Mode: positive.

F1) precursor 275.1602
	69.0699 [3]
	84.0444 [35] C4H6NO+
	86.0964 [100] C5H12N+
	102.0549 [3] C4H8NO2+
	116.0705 [5] C5H10NO2+
	132.1019 [60] C6H14NO2+
	144.0655 [26] C6H10NO3+
	162.0760 [6]
	170.1175 [2] C9H16NO2+
	198.1125 [8] C10H16NO3+ loss of C2H7NO2
	202.0777 [6]
	212.1281 [5] C11H18NO3+ loss of CH5NO2
	233.1284 [5]
	257.1284 [4]
	258.1336 [13] C12H20NO5+ loss of NH3
	275.1599 [16] C12H23N2O5+ precursor
ID: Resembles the [M+H]+ spectrum of gamma-Glutamylleucine (CC(C)CC(NC(=O)CCC(N)C(=O)O)C(=O)O, m/z 261.1445); the precursor differs by +CH2. So [M+H]+ of C12H22N2O5. Most simply one more CH2 (methylated form or homolog), position undetermined. Elutes at 2.9 min.

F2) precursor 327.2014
	59.0492 [3]
	87.0441 [2]
	89.0597 [100] C4H9O2+ (piece *CCOCCO)
	133.0859 [45] C6H13O3+ (piece *CCOCCOCCO)
	177.1121 [8] C8H17O4+ (piece *CCOCCOCCOCCO)
	202.0777 [14]
	203.0806 [2]
	327.2013 [5] C14H31O8+ precursor
ID: Best structure, with high confidence: heptaethylene glycol, OCCOCCOCCOCCOCCOCCOCCO (C14H30O8, [M+H]+). Likely class: Organooxygen compounds. Elutes at 3.0 min.
Possible structures for C14H30O8 [M+H]+ (probability): 96% heptaethylene glycol, OCCOCCOCCOCCOCCOCCOCCO; 4% something else

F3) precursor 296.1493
	74.0237 [8] C2H4NO2+
	105.0698 [2] C8H9+
	132.0807 [3] C9H10N+
	133.0647 [2] C9H9O+
	149.0961 [14] C10H13O+
	160.0757 [3] C10H10NO+
	165.0910 [17] C10H13O2+
	178.0862 [4] C10H12NO2+
	190.1226 [3] C12H16NO+
	191.1066 [10] C12H15O2+
	192.1019 [7] C11H14NO2+
	202.0777 [4]
	208.1332 [10] C12H18NO2+ loss of C3H4O3
	222.1125 [2] C12H16NO3+ loss of C3H6O2
	223.1328 [4] C13H19O3+ loss of C2H3NO2
	232.1333 [3] C14H18NO2+ loss of CH2O2 + H2O
	238.1074 [12] C12H16NO4+ loss of C3H6O
	250.1437 [26] C14H20NO3+ loss of CH2O2
	251.1470 [2]
	254.1387 [4] C13H20NO4+ loss of C2H2O
	278.1386 [3] C15H20NO4+ loss of H2O
	296.1493 [100] C15H22NO5+ precursor
ID: Likely formula C15H21NO5 ([M+H]+, ion C15H22NO5+). Elutes at 3.0 min.

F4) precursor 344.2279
	59.0491 [2]
	87.0441 [3]
	89.0597 [100] C4H9O2+ (piece *CCOCCO)
	133.0859 [64] C6H13O3+ (piece *CCOCCOCCO)
	177.1122 [16] C8H17O4+ (piece *CCOCCOCCOCCO)
	202.0777 [13]
	239.1489 [3]
	283.1751 [3]
	327.2014 [30] C14H31O8+ loss of NH3
ID: Best structure, with high confidence: heptaethylene glycol, OCCOCCOCCOCCOCCOCCOCCO (C14H30O8, [M+NH4]+). Likely class: Organooxygen compounds. Elutes at 3.0 min.
Possible structures for C14H30O8 [M+NH4]+ (probability): 95% heptaethylene glycol, OCCOCCOCCOCCOCCOCCOCCO; 5% something else

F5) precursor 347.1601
	72.0808 [3]
	83.0492 [2]
	86.0964 [5] C5H12N+
	185.0962 [2]
	202.0777 [13]
	227.1066 [2]
	227.1176 [2]
	241.0858 [3]
	255.1016 [3]
	255.1130 [5] C15H15N2O2+ loss of C3H8O3
	273.1127 [2]
	283.1078 [3]
	287.1389 [6] C16H19N2O3+ loss of C2H4O2
	301.1072 [4] C17H17O5+ loss of CH6N2
	301.1184 [3]
	303.1335 [2]
	315.1341 [100] C17H19N2O4+ loss of CH4O
	316.1375 [2]
	329.1020 [2]
	329.1133 [6]
	329.1499 [6] C18H21N2O4+ loss of H2O
	347.1595 [100] C18H23N2O5+ precursor
ID: Likely formula C18H22N2O5 ([M+H]+, ion C18H23N2O5+). Elutes at 3.0 min.

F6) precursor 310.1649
	88.0393 [13] C3H6NO2+
	111.0803 [2] C7H11O+
	132.0807 [2] C9H10N+
	149.0961 [3] C10H13O+
	160.0757 [4] C10H10NO+
	165.0910 [4] C10H13O2+
	190.1226 [4] C12H16NO+
	191.1067 [2] C12H15O2+
	192.1019 [8] C11H14NO2+
	202.0777 [4]
	208.1332 [3] C12H18NO2+
	218.1175 [2] C13H16NO2+ loss of C3H8O3
	232.1332 [3] C14H18NO2+ loss of C2H6O3
	250.1437 [13] C14H20NO3+ loss of C2H4O2
	252.1230 [3] C13H18NO4+ loss of C3H6O
	264.1231 [2] C14H18NO4+ loss of C2H6O
	268.1543 [4] C14H22NO4+ loss of C2H2O
	274.1075 [2]
	292.0818 [2]
	292.1180 [6]
	292.1543 [3] C16H22NO4+ loss of H2O
	310.1650 [100] C16H24NO5+ precursor
ID: Ion formula C16H24NO5+; adduct and structure open. Elutes at 3.0 min.

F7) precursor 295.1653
	74.0237 [5] C2H4NO2+
	86.0964 [8] C5H12N+
	134.0964 [14] C9H12N+
	136.0757 [71] C8H10NO+
	149.0961 [9] C10H13O+
	163.0866 [9] C9H11N2O+
	165.0910 [11] C10H13O2+
	191.1067 [7] C12H15O2+
	192.1019 [8] C11H14NO2+
	202.0777 [8]
	208.1332 [7] C12H18NO2+ loss of C3H5NO2
	232.0969 [6] C13H14NO3+ loss of C2H9NO
	236.0917 [6] C12H14NO4+ loss of C3H9N
	238.1074 [7] C12H16NO4+ loss of C3H7N
	250.1437 [100] C14H20NO3+ loss of CH3NO
	263.1027 [8]
	263.1500 [7]
	277.1181 [14]
	277.1545 [14] C15H21N2O3+ loss of H2O
	278.1024 [9]
	278.1387 [24] C15H20NO4+ loss of NH3
	295.1649 [94] C15H23N2O4+ precursor
ID: Likely formula C15H22N2O4 ([M+H]+, ion C15H23N2O4+). Likely class: Carboxylic acids and derivatives. Elutes at 3.0 min.
Possible structures for C15H22N2O4 [M+H]+ (probability): 6% H-Tyr-Ile-OH, CCC(C)C(NC(=O)C(N)Cc1ccc(O)cc1)C(=O)O; 5% H-Tyr-Leu-OH, CC(C)CC(NC(=O)C(N)Cc1ccc(O)cc1)C(=O)O; 89% something else

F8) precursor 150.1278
	91.0542 [100] C7H7+ loss of C3H9N
	119.0855 [63] C9H11+ loss of CH5N
	150.1277 [38] C10H16N+ precursor
ID: Ion formula C10H16N+; adduct and structure open. Likely class: Benzene and substituted derivatives. Elutes at 3.0 min.

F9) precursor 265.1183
	86.0964 [6] C5H12N+
	146.0600 [8] C9H8NO+
	164.1069 [4] C10H14NO+
	166.1226 [4] C10H16NO+ loss of C3HNO3
	178.1226 [6] C11H16NO+ loss of C2HNO3
	202.0777 [8]
	205.0971 [5] C11H13N2O2+ loss of C2H4O2
	206.1175 [15] C12H16NO2+ loss of CHNO2
	219.1017 [4]
	219.1126 [4] C12H15N2O2+ loss of CH2O2
	220.0968 [4] C12H14NO3+ loss of CH3NO
	220.1332 [4]
	233.0921 [8] C12H13N2O3+ loss of CH4O
	233.1284 [5]
	247.1077 [19] C13H15N2O3+ loss of H2O
	247.1441 [10]
	247.1551 [8]
	248.0918 [6] C13H14NO4+ loss of NH3
	248.1029 [13]
	248.1281 [11]
	248.1392 [7]
	265.1183 [100] C13H17N2O4+ precursor
ID: Ion formula C13H17N2O4+; adduct and structure open. Elutes at 3.0 min.

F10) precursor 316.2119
	62.0601 [5] C2H8NO+
	81.0699 [4] C6H9+
	102.0913 [100] C5H12NO+
	115.0389 [4]
	123.1168 [23] C9H15+
	128.1068 [3]
	202.0777 [8]
	299.1026 [3]
	316.2118 [49] C16H30NO5+ precursor
ID: Likely formula C16H29NO5 ([M+H]+, ion C16H30NO5+). Likely class: Fatty Acyls. Elutes at 3.0 min.
Possible structures for C16H29NO5 [M+H]+ (probability): 11% COC(=O)CCC(=O)OCCN1C(C)(C)CC(O)CC1(C)C; 3% CC1(C)CC(OC(=O)CCCC(=O)O)CC(C)(C)N1CCO (in silico); 3% COC(=O)CCC(=O)OC1CC(C)(C)N(CCO)C(C)(C)C1 (in silico); 83% something else

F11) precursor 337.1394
	86.0964 [7] C5H12N+
	202.0777 [15]
	245.1172 [6] C15H17O3+ loss of CH4N2O3
	246.1125 [7] C14H16NO3+ loss of C2H5NO3
	259.1077 [8] C14H15N2O3+ loss of C2H6O3
	260.0918 [6] C14H14NO4+ loss of C2H7NO2
	261.1235 [5] C14H17N2O3+ loss of C2H4O3
	273.1118 [7]
	277.1179 [15] C14H17N2O4+ loss of C2H4O2
	287.1026 [8] C15H15N2O4+ loss of CH6O2
	291.0860 [5] C15H15O6+ loss of CH6N2
	291.1223 [7]
	291.1335 [13] C15H19N2O4+ loss of CH2O2
	292.1182 [7] C15H18NO5+ loss of CH3NO
	305.1131 [21] C15H17N2O5+ loss of CH4O
	305.1496 [15]
	319.0923 [5]
	319.1173 [9]
	319.1285 [32] C16H19N2O5+ loss of H2O
	319.1649 [14]
	320.1130 [9] C16H18NO6+ loss of NH3
	337.1390 [100] C16H21N2O6+ precursor
ID: Best ion formula, uncertain: C16H21N2O6+. Elutes at 3.1 min.

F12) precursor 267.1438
	59.0492 [28] C3H7O+
	87.0441 [4] C4H7O2+
	89.0597 [25] C4H9O2+
	103.0389 [2] C4H7O3+
	117.0546 [100] C5H9O3+
	121.0859 [2]
	131.0702 [2]
	133.0859 [12] C6H13O3+
	161.0808 [3] C7H13O4+
	202.0777 [9]
	249.1233 [2]
	267.1429 [3] C11H23O7+ precursor
ID: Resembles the [M+H]+ spectrum of 2,5,8,11,14-Pentaoxahexadecan-16-ol (COCCOCCOCCOCCOCCO, m/z 253.1646); the precursor differs by +O -H2. Ion C11H23O7+, neutral C11H22O7. Treat the relationship as a lead only. Elutes at 3.1 min.

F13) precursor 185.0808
	43.0178 [11] C2H3O+
	69.0335 [33] C4H5O+
	69.0699 [7] C5H9+
	79.0542 [7] C6H7+
	81.0699 [6] C6H9+
	83.0491 [6] C5H7O+
	85.0648 [15] C5H9O+
	86.0964 [7]
	97.0648 [22] C6H9O+ loss of C3H4O3
	107.0491 [8] C7H7O+ loss of C2H6O3
	111.0440 [21] C6H7O2+ loss of C3H6O2
	121.0647 [9] C8H9O+ loss of CH2O2 + H2O
	125.0596 [100] C7H9O2+ loss of C2H4O2
	125.0960 [10]
	127.0389 [36] C6H7O3+ loss of C3H6O
	139.0753 [14] C8H11O2+ loss of CH2O2
	143.0702 [24] C7H11O3+ loss of C2H2O
	153.0547 [10] C8H9O3+ loss of CH4O
	157.1012 [7]
	167.0703 [15] C9H11O3+ loss of H2O
	167.1066 [11]
	185.0809 [49] C9H13O4+ precursor
ID: Likely formula C9H12O4 ([M+H]+, ion C9H13O4+). Elutes at 3.1 min.

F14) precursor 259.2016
	69.0699 [10] C5H9+
	79.0542 [3]
	84.0808 [3]
	86.0964 [9] C5H12N+
	96.0808 [5] C6H10N+
	97.0647 [5] C6H9O+
	111.0439 [2]
	113.0597 [2]
	114.0913 [65] C6H12NO+
	129.0909 [15] C7H13O2+
	129.1021 [2]
	139.0753 [2]
	146.1175 [44] C7H16NO2+
	202.0777 [15]
	203.0810 [2]
	203.0863 [2]
	213.0908 [3]
	227.1753 [7] C12H23N2O2+ loss of CH4O
	241.0974 [2]
	241.1907 [3]
	242.1750 [83] C13H24NO3+ loss of NH3
	259.2015 [100] C13H27N2O3+ precursor
ID: Likely formula C13H26N2O3 ([M+H]+, ion C13H27N2O3+). Likely class: Fatty Acyls. Elutes at 3.1 min.
Possible structures for C13H26N2O3 [M+H]+ (probability): 14% methyl 6-(6-aminohexanoylamino)hexanoate, COC(=O)CCCCCNC(=O)CCCCCN (in silico); 86% something else

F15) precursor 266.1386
	86.0964 [6] C5H12N+
	174.0914 [3]
	178.0863 [3]
	188.1070 [9] C12H14NO+ loss of C2H6O3
	190.1227 [4] C12H16NO+ loss of C2H4O3
	192.1018 [3]
	202.0777 [12]
	206.0811 [6] C11H12NO3+ loss of C3H8O
	206.1175 [8] C12H16NO2+ loss of C2H4O2
	216.1019 [13] C13H14NO2+ loss of CH6O2
	216.1211 [6]
	220.0968 [7] C12H14NO3+ loss of C2H6O
	220.1331 [4]
	230.1175 [5] C14H16NO2+ loss of 2 H2O
	234.0761 [6]
	234.1124 [20] C13H16NO3+ loss of CH4O
	248.0918 [12]
	248.1281 [99] C14H18NO3+ loss of H2O
	248.1644 [5]
	249.1233 [3]
	252.0867 [3]
	266.1387 [100] C14H20NO4+ precursor
ID: Ion formula C14H20NO4+; adduct and structure open. Elutes at 3.2 min.

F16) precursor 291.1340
	86.0964 [6] C5H12N+
	98.0600 [12] C5H8NO+
	99.0440 [30] C5H7O2+
	100.0474 [13]
	136.0757 [4] C8H10NO+
	202.0777 [9]
	203.1065 [4] C13H15O2+ loss of C2H4N2O2
	228.1018 [6] C14H14NO2+ loss of CH5NO2
	231.1015 [5] C14H15O3+ loss of CH4N2O
	231.1128 [6] C13H15N2O2+ loss of C2H4O2
	245.0809 [4] C14H13O4+ loss of CH6N2
	245.1171 [6]
	245.1284 [11] C14H17N2O2+ loss of CH2O2
	246.1124 [25] C14H16NO3+ loss of CH3NO
	259.0350 [5]
	259.1078 [7] C14H15N2O3+ loss of CH4O
	259.1442 [5]
	263.1390 [5] C14H19N2O3+ loss of CO
	273.1126 [5]
	273.1233 [16] C15H17N2O3+ loss of H2O
	274.1074 [8] C15H16NO4+ loss of NH3
	291.1339 [100] C15H19N2O4+ precursor
ID: Ion formula C15H19N2O4+; adduct and structure open. Elutes at 3.2 min.

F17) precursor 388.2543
	87.0441 [4]
	89.0597 [100] C4H9O2+ (piece *CCOCCO)
	133.0859 [60] C6H13O3+ (piece *CCOCCOCCO)
	177.1121 [18] C8H17O4+ (piece *CCOCCOCCOCCO)
	202.0777 [11]
	221.1382 [3]
	283.1752 [2]
	327.2013 [3]
	371.2276 [20] C16H35O9+ loss of NH3
ID: Best structure, with high confidence: Octaethylene glycol, OCCOCCOCCOCCOCCOCCOCCOCCO (C16H34O9, [M+NH4]+). Elutes at 3.2 min.
Possible structures for C16H34O9 [M+NH4]+ (probability): 90% Octaethylene glycol, OCCOCCOCCOCCOCCOCCOCCOCCO; 10% something else

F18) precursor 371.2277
	59.0492 [3]
	87.0440 [3]
	89.0597 [100] C4H9O2+ (piece *CCOCCO)
	133.0859 [45] C6H13O3+ (piece *CCOCCOCCO)
	177.1122 [9] C8H17O4+ (piece *CCOCCOCCOCCO)
	202.0777 [15]
	371.2280 [3] C16H35O9+ precursor
ID: Best structure, with high confidence: Octaethylene glycol, OCCOCCOCCOCCOCCOCCOCCOCCO (C16H34O9, [M+H]+). Likely class: Organooxygen compounds. Elutes at 3.2 min.
Possible structures for C16H34O9 [M+H]+ (probability): 90% Octaethylene glycol, OCCOCCOCCOCCOCCOCCOCCOCCO; 10% something else

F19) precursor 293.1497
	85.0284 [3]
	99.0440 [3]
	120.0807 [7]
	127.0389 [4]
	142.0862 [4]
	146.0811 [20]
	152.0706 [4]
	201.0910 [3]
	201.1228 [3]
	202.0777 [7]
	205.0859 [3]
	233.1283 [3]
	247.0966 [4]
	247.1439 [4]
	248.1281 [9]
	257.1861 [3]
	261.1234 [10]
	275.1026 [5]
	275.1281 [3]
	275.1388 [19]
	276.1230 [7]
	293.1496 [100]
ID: Not annotated. Elutes at 3.2 min.

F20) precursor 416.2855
	70.0652 [11]
	86.0965 [20]
	89.0597 [100] C4H9O2+
	116.0707 [9]
	133.0859 [66] C6H13O3+
	177.1122 [23] C8H17O4+
	202.0777 [47]
	275.0914 [9]
	289.1070 [12]
	307.1176 [13]
	317.1020 [14]
	321.0971 [9]
	335.1128 [27]
	345.0972 [9]
	349.0921 [11]
	353.1235 [20]
	363.1079 [26]
	363.1441 [10]
	371.2277 [47] C16H35O9+ loss of C2H7N
	381.1181 [36]
	399.1305 [12]
	416.2841 [10] C18H42NO9+ precursor
ID: Ion formula C18H42NO9+; adduct and structure open. Elutes at 3.2 min.

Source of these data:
Mass spectrometer: Orbitrap Exploris 120
Preparation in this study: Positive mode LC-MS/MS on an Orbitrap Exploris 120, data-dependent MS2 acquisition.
Sample: material: algal extract mixed with marine dissolved organic matter; method: positive mode, MS2, Orbitrap Exploris 120
Data set: DOM Interlab LCMS Study - Lab 19
Keywords: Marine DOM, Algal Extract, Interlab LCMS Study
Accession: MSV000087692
